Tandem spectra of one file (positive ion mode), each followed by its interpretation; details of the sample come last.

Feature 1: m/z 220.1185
1. 57.070 95 (C4H9+)
2. 60.045 270
3. 72.044 139 (C3H6NO+)
4. 85.065 130 (C5H9O+)
5. 86.096 144 (C5H12N+)
6. 87.100 162
7. 90.055 999 (C3H8NO2+)
8. 98.024 185 (C4H4NO2+)
9. 103.076 90 (C5H11O2+)
10. 116.034 105 (C4H6NO3+)
11. 124.075 92 (C7H10NO+)
12. 132.102 99
13. 133.105 101
14. 174.055 82
15. 174.132 195
16. 184.097 196 (C9H14NO3+)
17. 202.108 306 (C9H16NO4+)
18. 220.118 700 (C9H18NO5+ (precursor))
Best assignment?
Tentative: pantothenic acid (C9H17NO5, [M+H]+), CC(C)(CO)C(O)C(=O)NCCC(=O)O, or a close isomer. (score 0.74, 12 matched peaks). Observed at 103 s.

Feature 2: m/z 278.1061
1. 79.054 694 (C6H7+)
2. 84.044 348 (C4H6NO+)
3. 84.081 226 (C5H10N+)
4. 91.054 999 (C7H7+)
5. 97.065 631 (C6H9O+)
6. 105.070 805 (C8H9+)
7. 117.070 665 (C9H9+)
8. 122.027 217 (C3H8NO2S+)
9. 130.050 657 (C5H8NO3+)
10. 155.085 209
11. 178.077 163
12. 191.085 450
13. 201.058 175 (C9H13O3S+)
14. 205.101 212
15. 218.085 208 (C9H16NO3S+)
16. 218.109 239
17. 219.070 148 (C9H15O4S+)
18. 233.133 756
What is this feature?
Likely formula C11H19NO5S ([M+H]+, ion C11H20NO5S+). Class: Carboxylic acids and derivatives. Observed at 78 s.

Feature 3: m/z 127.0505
1. 54.034 19 (C3H4N+)
2. 56.050 23 (C3H6N+)
3. 81.033 14
4. 81.045 9 (C4H5N2+)
5. 81.070 39
6. 82.029 32 (C4H4NO+)
7. 84.044 102 (C4H6NO+)
8. 85.065 10
9. 109.028 32
10. 109.040 90 (C5H5N2O+)
11. 110.024 324 (C5H4NO2+)
12. 127.050 999 (C5H7N2O2+ (precursor))
Identity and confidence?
Neutral formula C5H6N2O2 ([M+H]+); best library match Thymine, SMILES n1cc(C)c(O)nc1O. Class: Organoheterocyclic compounds > Diazines. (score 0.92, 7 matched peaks). Observed at 106 s.

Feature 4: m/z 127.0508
1. 54.034 11 (C3H4N+)
2. 56.050 30 (C3H6N+)
3. 71.049 7
4. 79.054 13
5. 81.034 19
6. 81.070 46
7. 82.029 43 (C4H4NO+)
8. 84.045 112 (C4H6NO+)
9. 85.029 13
10. 85.065 20
11. 99.080 9
12. 109.029 42
13. 109.040 100 (C5H5N2O+)
14. 110.024 346 (C5H4NO2+)
15. 127.050 999 (C5H7N2O2+ (precursor))
Annotation?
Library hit: Thymine; C5H6N2O2; [M+H]+; Cc1cnc(O)nc1O. Class: Organoheterocyclic compounds > Diazines. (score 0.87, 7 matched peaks). Observed at 102 s.

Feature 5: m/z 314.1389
1. 184.112 93 (C13H14N+)
2. 212.107 144 (C14H14NO+)
3. 268.097 999 (C16H14NO3+)
4. 286.107 130 (C16H16NO4+)
5. 314.138 21 (C18H20NO4+ (precursor))
Best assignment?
[M+H]+ of C18H19NO4: Coumarin 314, CCOC(=O)c1cc2cc3c4c(c2oc1=O)CCCN4CCC3, or an isomer much like it. Class: Coumarins and derivatives. Observed at 78 s.
Ranked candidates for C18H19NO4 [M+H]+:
Coumarin 314, CCOC(=O)c1cc2cc3c4c(c2oc1=O)CCCN4CCC3: 0.45
none of these: 0.55

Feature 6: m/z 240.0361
1. 58.995 115 (C2H3S+)
2. 61.011 130 (C2H5S+)
3. 71.013 417 (C3H3O2+)
4. 74.990 241 (C2H3OS+)
5. 75.026 98 (C3H7S+)
6. 76.022 255 (C2H6NS+)
7. 77.005 228 (C2H5OS+)
8. 86.006 322 (C3H4NS+)
9. 86.990 99 (C3H3OS+)
10. 88.039 160 (C3H6NO2+)
11. 105.000 148 (C3H5O2S+)
12. 119.016 770 (C4H7O2S+)
13. 122.027 959 (C3H8NO2S+)
14. 132.011 999 (C4H6NO2S+)
15. 146.027 42 (C5H8NO2S+)
16. 162.023 55 (C5H8NO3S+)
17. 192.032 350 (C6H10NO4S+)
18. 240.036 43 (C7H14NO4S2+ (precursor))
Annotation?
Likely formula C7H13NO4S2 ([M+H]+, ion C7H14NO4S2+). Class: Carboxylic acids and derivatives. Observed at 76 s.
Ranked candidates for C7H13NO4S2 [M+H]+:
CSC(CC(=O)O)SCC(N)C(=O)O (in silico): 0.21
none of these: 0.79

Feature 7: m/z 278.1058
1. 76.022 187 (C2H6NS+)
2. 79.054 929 (C6H7+)
3. 84.044 325 (C4H6NO+)
4. 84.081 218 (C5H10N+)
5. 91.054 801 (C7H7+)
6. 97.065 999 (C6H9O+)
7. 105.070 651 (C8H9+)
8. 117.070 535 (C9H9+)
9. 122.027 372 (C3H8NO2S+)
10. 130.050 914 (C5H8NO3+)
11. 164.038 279 (C5H10NO3S+)
12. 179.086 185
13. 191.085 452
14. 201.059 309 (C9H13O3S+)
15. 214.089 186
16. 218.085 392 (C9H16NO3S+)
17. 233.133 453
18. 260.094 202
What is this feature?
Likely formula C11H19NO5S ([M+H]+, ion C11H20NO5S+). Class: Carboxylic acids and derivatives. Observed at 94 s.

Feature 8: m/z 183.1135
1. 56.050 55 (C3H6N+)
2. 56.943 135
3. 72.045 42 (C3H6NO+)
4. 72.937 179
5. 90.948 71
6. 96.045 216 (C5H6NO+)
7. 97.969 53
8. 98.060 65 (C5H8NO+)
9. 100.076 525 (C5H10NO+)
10. 105.034 30
11. 113.964 483
12. 123.092 134 (C7H11N2+)
13. 124.076 999 (C7H10NO+)
14. 131.975 132
15. 141.102 134 (C7H13N2O+)
16. 141.959 102
17. 159.969 151
18. 183.113 134 (C9H15N2O2+ (precursor))
Annotation?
The ion is C9H15N2O2+. Observed at 86 s.
Ranked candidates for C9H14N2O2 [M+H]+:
CC(=O)NCCCN1CC=CC1=O (in silico): 0.09
CC#CC(=O)NCCCNC(C)=O (in silico): 0.04
none of these: 0.87

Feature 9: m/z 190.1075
1. 60.045 140 (C2H6NO+)
2. 69.070 598 (C5H9+)
3. 74.024 111 (C2H4NO2+)
4. 76.039 384 (C2H6NO2+)
5. 84.081 219 (C5H10N+)
6. 85.065 299 (C5H9O+)
7. 86.096 377 (C5H12N+)
8. 87.100 365
9. 88.039 280 (C3H6NO2+)
10. 102.091 164 (C5H12NO+)
11. 107.906 239
12. 113.964 90
13. 121.966 97
14. 126.091 116 (C7H12NO+)
15. 144.102 999 (C7H14NO2+)
16. 154.086 186 (C8H12NO2+)
17. 166.943 276
18. 172.096 490 (C8H14NO3+)
Best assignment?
The ion is C8H16NO4+. Class: Carboxylic acids and derivatives. Observed at 79 s.

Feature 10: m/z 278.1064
1. 79.054 862 (C6H7+)
2. 84.045 356 (C4H6NO+)
3. 84.081 246 (C5H10N+)
4. 91.054 999 (C7H7+)
5. 97.065 833 (C6H9O+)
6. 105.070 821 (C8H9+)
7. 117.070 756 (C9H9+)
8. 122.027 345 (C3H8NO2S+)
9. 130.050 658 (C5H8NO3+)
10. 155.086 233
11. 164.038 240 (C5H10NO3S+)
12. 178.078 146
13. 191.086 574
14. 201.058 158 (C9H13O3S+)
15. 205.101 221
16. 218.085 268 (C9H16NO3S+)
17. 218.109 218
18. 233.133 619
Annotation?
Likely formula C11H19NO5S ([M+H]+, ion C11H20NO5S+). Class: Carboxylic acids and derivatives. Observed at 82 s.

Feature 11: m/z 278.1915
1. 79.055 333 (C6H7+)
2. 84.045 160
3. 84.081 148 (C5H10N+)
4. 88.039 81
5. 91.055 452 (C7H7+)
6. 97.065 348
7. 105.070 379 (C8H9+)
8. 117.070 366 (C9H9+)
9. 122.028 135
10. 130.050 334
11. 155.086 108 (C12H11+)
12. 172.080 65
13. 191.086 201 (C15H11+)
14. 205.101 79 (C16H13+)
15. 218.086 98
16. 218.110 134 (C17H14+•)
17. 233.133 326 (C18H17+)
18. 278.191 999 (C20H24N+ (precursor))
Identity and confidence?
The ion is C20H24N+. Class: Dibenzocycloheptenes. Observed at 81 s.

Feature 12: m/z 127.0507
1. 54.034 21 (C3H4N+)
2. 56.050 24 (C3H6N+)
3. 67.054 16
4. 79.054 18
5. 81.034 47
6. 81.045 16 (C4H5N2+)
7. 81.070 77
8. 82.029 35 (C4H4NO+)
9. 82.065 18
10. 84.045 82 (C4H6NO+)
11. 85.029 18
12. 85.065 31
13. 109.029 68
14. 109.040 89 (C5H5N2O+)
15. 109.065 19
16. 109.101 16
17. 110.024 294 (C5H4NO2+)
18. 127.050 999 (C5H7N2O2+ (precursor))
What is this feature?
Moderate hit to Thymine, Cc1cnc(O)nc1O; C5H6N2O2 as [M+H]+. The formula is firmer than the structure. (Diazines). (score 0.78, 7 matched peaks). Observed at 82 s.

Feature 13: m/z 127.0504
1. 53.039 16
2. 56.050 26 (C3H6N+)
3. 57.034 13
4. 67.054 19
5. 79.054 22
6. 81.033 43
7. 81.070 76
8. 82.029 24 (C4H4NO+)
9. 82.065 14
10. 84.044 91 (C4H6NO+)
11. 85.028 40
12. 85.065 23
13. 109.029 72
14. 109.040 104 (C5H5N2O+)
15. 109.065 28
16. 109.101 15
17. 110.024 283 (C5H4NO2+)
18. 127.050 999 (C5H7N2O2+ (precursor))
Which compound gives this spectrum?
Formula C5H6N2O2, ion [M+H]+. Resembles Thymine (Cc1cnc(O)nc1O) but not peak for peak; possibly an isomer. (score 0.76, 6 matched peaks). Observed at 87 s.

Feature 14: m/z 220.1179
1. 60.045 165
2. 69.070 56 (C5H9+)
3. 70.029 62 (C3H4NO+)
4. 72.044 135 (C3H6NO+)
5. 85.065 127 (C5H9O+)
6. 86.096 146 (C5H12N+)
7. 87.100 82
8. 90.055 999 (C3H8NO2+)
9. 98.024 158 (C4H4NO2+)
10. 103.075 74 (C5H11O2+)
11. 116.034 154 (C4H6NO3+)
12. 124.076 123 (C7H10NO+)
13. 132.102 77
14. 133.105 64
15. 184.097 158 (C9H14NO3+)
16. 202.107 290 (C9H16NO4+)
17. 202.124 46
18. 220.118 569 (C9H18NO5+ (precursor))
Best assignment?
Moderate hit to pantothenic acid, CC(C)(CO)C(O)C(=O)NCCC(=O)O; C9H17NO5 as [M+H]+. The formula is firmer than the structure. Compound class: Organooxygen compounds. Observed at 106 s.

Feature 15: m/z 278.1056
1. 76.022 173 (C2H6NS+)
2. 79.054 898 (C6H7+)
3. 84.044 371 (C4H6NO+)
4. 84.081 194 (C5H10N+)
5. 88.039 183 (C3H6NO2+)
6. 91.054 637 (C7H7+)
7. 97.065 999 (C6H9O+)
8. 105.070 526 (C8H9+)
9. 117.070 508 (C9H9+)
10. 122.027 530 (C3H8NO2S+)
11. 130.050 919 (C5H8NO3+)
12. 155.085 163
13. 164.037 204 (C5H10NO3S+)
14. 191.085 280
15. 201.058 268 (C9H13O3S+)
16. 205.102 161
17. 218.085 317 (C9H16NO3S+)
18. 233.133 492
What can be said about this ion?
Likely formula C11H19NO5S ([M+H]+, ion C11H20NO5S+). Class: Carboxylic acids and derivatives. Observed at 90 s.

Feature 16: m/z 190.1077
1. 55.054 81 (C4H7+)
2. 60.045 134 (C2H6NO+)
3. 67.054 117 (C5H7+)
4. 69.070 975 (C5H9+)
5. 76.039 685 (C2H6NO2+)
6. 84.081 353 (C5H10N+)
7. 85.065 557 (C5H9O+)
8. 97.065 119 (C6H9O+)
9. 102.091 508 (C5H12NO+)
10. 107.906 151
11. 115.075 131 (C6H11O2+)
12. 126.092 135 (C7H12NO+)
13. 144.102 999 (C7H14NO2+)
14. 144.138 170
15. 148.097 166 (C6H14NO3+)
16. 154.086 320 (C8H12NO2+)
17. 166.944 216
18. 172.097 757 (C8H14NO3+)
Best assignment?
The ion is C8H16NO4+. Class: Carboxylic acids and derivatives. Observed at 95 s.

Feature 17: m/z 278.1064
1. 76.021 196 (C2H6NS+)
2. 79.054 999 (C6H7+)
3. 84.044 359 (C4H6NO+)
4. 88.040 150 (C3H6NO2+)
5. 91.054 711 (C7H7+)
6. 97.065 945 (C6H9O+)
7. 105.070 501 (C8H9+)
8. 117.070 396 (C9H9+)
9. 122.027 240 (C3H8NO2S+)
10. 130.050 791 (C5H8NO3+)
11. 164.037 237 (C5H10NO3S+)
12. 172.079 147 (C8H14NOS+)
13. 191.086 235
14. 201.058 243 (C9H13O3S+)
15. 218.085 230 (C9H16NO3S+)
16. 219.069 170 (C9H15O4S+)
17. 233.132 321
18. 278.105 146 (C11H20NO5S+ (precursor))
Which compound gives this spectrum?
Likely formula C11H19NO5S ([M+H]+, ion C11H20NO5S+). Observed at 106 s.

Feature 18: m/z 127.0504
1. 53.039 16
2. 54.034 22 (C3H4N+)
3. 56.050 21 (C3H6N+)
4. 57.034 16
5. 71.049 12
6. 81.033 26
7. 81.070 53
8. 82.029 28 (C4H4NO+)
9. 82.065 19
10. 84.044 103 (C4H6NO+)
11. 85.029 14
12. 85.065 15
13. 109.029 71
14. 109.040 89 (C5H5N2O+)
15. 109.047 14
16. 109.065 13
17. 110.024 284 (C5H4NO2+)
18. 127.050 999 (C5H7N2O2+ (precursor))
Annotation?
Formula C5H6N2O2, ion [M+H]+. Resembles Thymine (Cc1cnc(O)nc1O) but not peak for peak; possibly an isomer. Belongs to Diazines. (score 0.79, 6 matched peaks). Observed at 91 s.

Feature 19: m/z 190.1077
1. 60.045 174 (C2H6NO+)
2. 67.054 122 (C5H7+)
3. 69.070 999 (C5H9+)
4. 76.039 696 (C2H6NO2+)
5. 84.081 360 (C5H10N+)
6. 85.065 557 (C5H9O+)
7. 86.096 300 (C5H12N+)
8. 87.100 189
9. 102.091 274 (C5H12NO+)
10. 107.906 329
11. 126.091 266 (C7H12NO+)
12. 130.086 133 (C6H12NO2+)
13. 144.102 583 (C7H14NO2+)
14. 144.138 125
15. 148.097 169 (C6H14NO3+)
16. 154.086 174 (C8H12NO2+)
17. 166.943 297
18. 172.097 745 (C8H14NO3+)
What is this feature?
The ion is C8H16NO4+. Class: Carboxylic acids and derivatives. Observed at 87 s.

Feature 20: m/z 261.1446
1. 84.044 65 (C4H6NO+)
2. 86.096 999 (C5H12N+)
3. 102.055 56 (C4H8NO2+)
4. 130.050 59 (C5H8NO3+)
5. 148.060 212 (C5H10NO4+)
6. 261.144 188 (C11H21N2O5+ (precursor))
Best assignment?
Level 2: Leu-Glu | C11H20N2O5 | [M+H]+ | CC(C)CC(N)C(=O)NC(CCC(=O)O)C(=O)O The isomer Isoleucylglutamate (CCC(C)C(N)C(=O)NC(CCC(=O)O)C(=O)O) fits about as well. Observed at 75 s.

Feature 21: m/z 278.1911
1. 79.054 314 (C6H7+)
2. 84.045 138
3. 84.081 88 (C5H10N+)
4. 88.040 81
5. 91.054 396 (C7H7+)
6. 97.065 327
7. 105.070 290 (C8H9+)
8. 117.070 320 (C9H9+)
9. 122.027 148
10. 130.050 308
11. 155.086 92 (C12H11+)
12. 191.086 189 (C15H11+)
13. 201.059 82
14. 205.102 107 (C16H13+)
15. 218.085 157
16. 218.109 123 (C17H14+•)
17. 233.132 275 (C18H17+)
18. 278.191 999 (C20H24N+ (precursor))
What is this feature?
The ion is C20H24N+. Class: Dibenzocycloheptenes. Observed at 85 s.

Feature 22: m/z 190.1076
1. 60.045 104 (C2H6NO+)
2. 69.070 999 (C5H9+)
3. 74.024 130 (C2H4NO2+)
4. 76.039 634 (C2H6NO2+)
5. 84.081 269 (C5H10N+)
6. 85.065 351 (C5H9O+)
7. 97.065 151 (C6H9O+)
8. 102.091 269 (C5H12NO+)
9. 107.906 129
10. 115.075 100 (C6H11O2+)
11. 126.091 123 (C7H12NO+)
12. 130.086 110 (C6H12NO2+)
13. 144.102 524 (C7H14NO2+)
14. 144.138 89
15. 148.097 95 (C6H14NO3+)
16. 154.086 172 (C8H12NO2+)
17. 166.943 190
18. 172.097 798 (C8H14NO3+)
Which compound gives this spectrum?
The ion is C8H16NO4+. Class: Carboxylic acids and derivatives. Observed at 91 s.

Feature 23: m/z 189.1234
1. 51.919 22
2. 55.054 25
3. 55.971 24
4. 63.927 22
5. 69.070 62 (C5H9+)
6. 75.055 140 (C2H7N2O+)
7. 84.080 27
8. 86.096 999 (C5H12N+)
9. 121.973 33
10. 129.054 32
11. 132.102 326 (C6H14NO2+)
12. 133.070 25
13. 133.154 30
14. 143.118 517 (C7H15N2O+)
15. 166.943 37
16. 189.125 57 (C8H17N2O3+ (precursor))
Identity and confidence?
Likely formula C8H16N2O3 ([M+H]+, ion C8H17N2O3+). Observed at 108 s.
Ranked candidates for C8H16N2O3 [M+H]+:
Gly-Ile, CCC(C)C(NC(=O)CN)C(=O)O: 0.15
Gly-Leu, CC(C)CC(NC(=O)CN)C(=O)O: 0.12
none of these: 0.73

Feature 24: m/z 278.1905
1. 79.054 243 (C6H7+)
2. 84.044 120
3. 84.081 117 (C5H10N+)
4. 88.039 69
5. 91.054 453 (C7H7+)
6. 97.065 341
7. 105.070 347 (C8H9+)
8. 117.070 266 (C9H9+)
9. 122.027 102
10. 130.050 290
11. 155.086 89 (C12H11+)
12. 191.086 167 (C15H11+)
13. 201.059 65
14. 205.102 80 (C16H13+)
15. 218.084 82
16. 218.109 123 (C17H14+•)
17. 233.133 288 (C18H17+)
18. 278.190 999 (C20H24N+ (precursor))
Annotation?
The ion is C20H24N+. Observed at 77 s.

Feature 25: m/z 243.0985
1. 69.034 72 (C4H5O+)
2. 71.930 42
3. 72.937 81
4. 81.034 51 (C5H5O+)
5. 84.045 48 (C4H6NO+)
6. 89.940 50
7. 90.948 43
8. 99.044 139 (C5H7O2+)
9. 105.070 54
10. 110.024 98 (C5H4NO2+)
11. 113.060 59
12. 117.055 163 (C5H9O3+)
13. 127.051 999 (C5H7N2O2+)
14. 145.967 36
15. 149.962 53
16. 161.963 72
17. 173.962 38
18. 215.081 52
Best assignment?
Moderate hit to Thymidine, Cc1cn(C2CC(O)C(CO)O2)c(=O)[nH]c1=O; C10H14N2O5 as [M+H]+. The formula is firmer than the structure. Belongs to Nucleosides, nucleotides, and analogues / Pyrimidine nucleosides. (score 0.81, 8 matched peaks). Observed at 102 s.

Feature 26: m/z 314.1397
1. 184.112 70 (C13H14N+)
2. 212.107 140 (C14H14NO+)
3. 268.097 999 (C16H14NO3+)
4. 286.108 119 (C16H16NO4+)
Best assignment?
[M+H]+ of C18H19NO4: Coumarin 314, CCOC(=O)c1cc2cc3c4c(c2oc1=O)CCCN4CCC3, or an isomer much like it. Class: Coumarins and derivatives. Observed at 86 s.
Ranked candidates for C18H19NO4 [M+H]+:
Coumarin 314, CCOC(=O)c1cc2cc3c4c(c2oc1=O)CCCN4CCC3: 0.45
none of these: 0.55

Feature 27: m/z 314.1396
1. 184.113 80 (C13H14N+)
2. 212.107 151 (C14H14NO+)
3. 268.097 999 (C16H14NO3+)
4. 286.108 122 (C16H16NO4+)
Best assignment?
[M+H]+ of C18H19NO4: Coumarin 314, CCOC(=O)c1cc2cc3c4c(c2oc1=O)CCCN4CCC3, or an isomer much like it. Class: Coumarins and derivatives. Observed at 82 s.
Ranked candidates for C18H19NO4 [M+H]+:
Coumarin 314, CCOC(=O)c1cc2cc3c4c(c2oc1=O)CCCN4CCC3: 0.45
none of these: 0.55

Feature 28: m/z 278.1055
1. 79.054 999 (C6H7+)
2. 84.044 411 (C4H6NO+)
3. 84.081 174 (C5H10N+)
4. 88.039 215 (C3H6NO2+)
5. 91.054 816 (C7H7+)
6. 97.065 933 (C6H9O+)
7. 105.070 699 (C8H9+)
8. 117.070 534 (C9H9+)
9. 122.027 356 (C3H8NO2S+)
10. 130.050 880 (C5H8NO3+)
11. 164.038 259 (C5H10NO3S+)
12. 191.085 319
13. 201.059 350 (C9H13O3S+)
14. 218.085 206 (C9H16NO3S+)
15. 218.109 201
16. 233.133 442
17. 236.095 205 (C9H18NO4S+)
18. 260.096 173 (C11H18NO4S+)
Which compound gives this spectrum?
Likely formula C11H19NO5S ([M+H]+, ion C11H20NO5S+). Class: Carboxylic acids and derivatives. Observed at 97 s.

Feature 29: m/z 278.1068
1. 69.070 220 (C5H9+)
2. 76.022 243 (C2H6NS+)
3. 79.054 949 (C6H7+)
4. 84.045 429 (C4H6NO+)
5. 84.081 222 (C5H10N+)
6. 88.040 211 (C3H6NO2+)
7. 91.055 929 (C7H7+)
8. 97.065 999 (C6H9O+)
9. 105.070 566 (C8H9+)
10. 117.070 553 (C9H9+)
11. 122.027 404 (C3H8NO2S+)
12. 130.050 979 (C5H8NO3+)
13. 164.038 212 (C5H10NO3S+)
14. 191.087 406
15. 201.059 339 (C9H13O3S+)
16. 205.102 181
17. 218.085 223 (C9H16NO3S+)
18. 233.133 550
Identity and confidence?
Likely formula C11H19NO5S ([M+H]+, ion C11H20NO5S+). Observed at 102 s.

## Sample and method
Species: Mus musculus
Acquired on: Q Exactive
Project: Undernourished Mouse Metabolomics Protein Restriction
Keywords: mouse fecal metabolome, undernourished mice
